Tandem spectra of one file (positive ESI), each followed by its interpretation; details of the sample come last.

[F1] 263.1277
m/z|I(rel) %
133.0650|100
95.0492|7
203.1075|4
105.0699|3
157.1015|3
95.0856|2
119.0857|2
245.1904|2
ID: The ion is C15H19O4+. Class: Benzene and substituted derivatives. Eluted at 246 s.
Annotated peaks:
133.0650 C9H9O+
95.0492 C6H7O+

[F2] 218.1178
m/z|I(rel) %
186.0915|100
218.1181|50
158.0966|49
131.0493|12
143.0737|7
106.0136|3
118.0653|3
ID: The ion is C13H16NO2+. Eluted at 248 s.
Annotated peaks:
218.1181 C13H16NO2+ (precursor)
186.0915 C12H12NO+
158.0966 C11H12N+
131.0493 C9H7O+

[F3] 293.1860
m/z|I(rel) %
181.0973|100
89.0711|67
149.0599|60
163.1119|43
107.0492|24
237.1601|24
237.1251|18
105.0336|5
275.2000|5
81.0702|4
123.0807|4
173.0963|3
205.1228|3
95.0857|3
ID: C16H25N2O3+; most likely C16H24N2O3 as [M+H]+. No structure assigned. Eluted at 254 s.
Annotated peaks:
237.1601 C13H21N2O2+
181.0973 C9H13N2O2+
163.1119 C11H15O+
149.0599 C9H9O2+
107.0492 C7H7O+
105.0336 C7H5O+
89.0711 C3H9N2O+
81.0702 C6H9+
Candidates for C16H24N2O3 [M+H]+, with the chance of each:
CCC(=O)NNC(=O)CCc1ccc(O)c(C(C)(C)C)c1 (in silico), p=0.19
something else, p=0.81

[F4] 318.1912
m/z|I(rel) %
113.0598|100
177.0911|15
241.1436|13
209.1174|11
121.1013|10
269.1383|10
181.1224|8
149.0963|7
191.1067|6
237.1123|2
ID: C15H28NO6+; most likely C15H24O6 as [M+NH4]+. No structure assigned. Eluted at 254 s.
Annotated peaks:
269.1383 C14H21O5+
241.1436 C13H21O4+
209.1174 C12H17O3+
191.1067 C12H15O2+
181.1224 C11H17O2+
149.0963 C10H13O+
121.1013 C9H13+
113.0598 C6H9O2+

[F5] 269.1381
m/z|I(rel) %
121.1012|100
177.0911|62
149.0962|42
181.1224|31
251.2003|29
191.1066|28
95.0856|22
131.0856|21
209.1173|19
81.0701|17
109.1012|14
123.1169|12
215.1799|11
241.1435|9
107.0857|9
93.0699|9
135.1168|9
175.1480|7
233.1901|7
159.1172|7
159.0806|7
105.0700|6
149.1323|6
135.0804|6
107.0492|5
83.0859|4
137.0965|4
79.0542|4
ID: The ion is C14H21O5+. Eluted at 256 s.
Annotated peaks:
241.1435 C13H21O4+
209.1173 C12H17O3+
191.1066 C12H15O2+
181.1224 C11H17O2+
177.0911 C11H13O2+
159.1172 C12H15+
159.0806 C11H11O+
149.1323 C11H17+
149.0962 C10H13O+
137.0965 C9H13O+
135.1168 C10H15+
135.0804 C9H11O+
131.0856 C10H11+
123.1169 C9H15+
121.1012 C9H13+
109.1012 C8H13+
107.0857 C8H11+
107.0492 C7H7O+
105.0700 C8H9+
95.0856 C7H11+
93.0699 C7H9+
83.0859 C6H11+
81.0701 C6H9+
79.0542 C6H7+

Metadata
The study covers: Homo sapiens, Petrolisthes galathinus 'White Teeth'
Instrument: Q Exactive
Run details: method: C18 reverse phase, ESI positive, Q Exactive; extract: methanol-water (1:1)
Dataset: phase2 1000 teeth
